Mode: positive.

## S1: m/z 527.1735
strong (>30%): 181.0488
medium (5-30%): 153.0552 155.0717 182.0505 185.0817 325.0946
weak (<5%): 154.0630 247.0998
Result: The ion is C24H31O13+. This ion alone may not settle the call. Estimated probability 0.91. Observed at 4.0 min.
Peaks:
- 181.0488 C9H9O4+

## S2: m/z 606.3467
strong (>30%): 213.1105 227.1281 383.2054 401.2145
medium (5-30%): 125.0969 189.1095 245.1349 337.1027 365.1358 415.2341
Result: The ion is C29H52NO12+. This ion alone may not settle the call. Estimated probability 0.91. Observed at 6.0 min.
Peaks:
- 401.2145 C20H33O8+
- 383.2054 C20H31O7+
- 227.1281 C12H19O4+
- 213.1105 C11H17O4+

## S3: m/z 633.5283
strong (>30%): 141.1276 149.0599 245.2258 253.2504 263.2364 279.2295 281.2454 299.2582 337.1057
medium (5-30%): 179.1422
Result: The ion is C36H73O8+. Estimated probability 0.99. Observed at 6.5 min.
Peaks:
- 299.2582 C18H35O3+
- 281.2454 C18H33O2+
- 263.2364 C18H31O+
- 245.2258 C18H29+
- 179.1422 C12H19O+
- 149.0599 C9H9O2+
- 141.1276 C9H17O+

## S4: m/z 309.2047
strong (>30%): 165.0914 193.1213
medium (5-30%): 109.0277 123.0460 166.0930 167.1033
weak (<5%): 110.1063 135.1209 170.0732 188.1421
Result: The ion is C18H29O4+. Estimated probability 0.95. Observed at 6.8 min.
Peaks:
- 193.1213 C12H17O2+
- 165.0914 C10H13O2+
- 109.0277 C6H5O2+

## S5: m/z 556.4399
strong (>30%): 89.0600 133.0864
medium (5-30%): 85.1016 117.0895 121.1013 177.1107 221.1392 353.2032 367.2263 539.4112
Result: Likely formula C28H58O9 ([M+NH4]+, ion C28H62NO9+). Estimated probability 1.00. Observed at 7.5 min.
Structure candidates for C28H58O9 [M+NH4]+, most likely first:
- Octaethylene glycol monododecyl ether, CCCCCCCCCCCCOCCOCCOCCOCCOCCOCCOCCOCCO, p=0.49
- CCCCCCOCCOCCOCCOCCOCCOCCOCCOCCOCCCCCC, p=0.04
- CCCCCCCCCCCCC(O)COCCOCCOCCOCCOCCOCCOCCO, p=0.03
- other, p=0.44
Peaks:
- 539.4112 C28H59O9+ (NH3 lost)
- 221.1392 C13H19NO2+•
- 177.1107 C8H17O4+
- 133.0864 C6H13O3+
- 121.1013 C9H13+
- 89.0600 C4H9O2+
- 85.1016 C6H13+

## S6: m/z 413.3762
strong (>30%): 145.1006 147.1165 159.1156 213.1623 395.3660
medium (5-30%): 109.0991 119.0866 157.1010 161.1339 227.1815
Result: The ion is C29H49O+. Estimated probability 0.99. Observed at 7.8 min.
Peaks:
- 395.3660 C29H47+ (H2O lost)
- 213.1623 C16H21+
- 159.1156 C12H15+
- 157.1010 C12H13+
- 147.1165 C11H15+
- 145.1006 C11H13+

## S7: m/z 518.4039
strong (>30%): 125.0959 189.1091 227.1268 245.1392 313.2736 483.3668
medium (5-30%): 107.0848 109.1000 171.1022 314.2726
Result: The ion is C28H56NO7+. Likely class: Glycerolipids. Estimated probability 1.00. Observed at 9.1 min.
Peaks:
- 483.3668 C28H51O6+ (H2O + NH3 lost)
- 313.2736 C19H37O3+
- 245.1392 C15H19NO2+•
- 227.1268 C12H19O4+
- 125.0959 C8H13O+
- 109.1000 C8H13+
- 107.0848 C8H11+

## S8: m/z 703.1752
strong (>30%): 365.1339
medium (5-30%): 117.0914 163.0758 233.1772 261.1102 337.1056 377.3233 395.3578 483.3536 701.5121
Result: Precursor ion composition C29H33F2N2O16+; no structure assigned. Observed at 9.1 min.
Peaks:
- 261.1102 C15H17O4+
- 117.0914 C6H13O2+

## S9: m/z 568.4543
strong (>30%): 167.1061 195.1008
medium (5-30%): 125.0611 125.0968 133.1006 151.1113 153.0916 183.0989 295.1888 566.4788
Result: Likely formula C33H58O6 ([M+NH4]+, ion C33H62NO6+). Estimated probability 0.93. Observed at 10.2 min.
Peaks:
- 295.1888 C17H27O4+
- 195.1008 C11H15O3+
- 167.1061 C10H15O2+
- 151.1113 C10H15O+
- 133.1006 C10H13+

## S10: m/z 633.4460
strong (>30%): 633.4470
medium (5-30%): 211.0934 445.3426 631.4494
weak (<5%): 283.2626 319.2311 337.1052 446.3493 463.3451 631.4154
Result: The ion is C39H62NaO5+. This ion alone may not settle the call. Estimated probability 0.90. Observed at 10.3 min.
Peaks:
- 633.4470 C39H62NaO5+ precursor
- 446.3493 C30H47NaO+•
- 445.3426 C30H46NaO+
- 283.2626 C18H35O2+
- 211.0934 C9H16NaO4+

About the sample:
Sample origin: Homo sapiens
Acquired on: maXis
Study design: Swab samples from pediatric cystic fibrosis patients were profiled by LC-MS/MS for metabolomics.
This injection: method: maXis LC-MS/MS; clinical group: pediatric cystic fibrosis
Data set: Pediatric CF samples
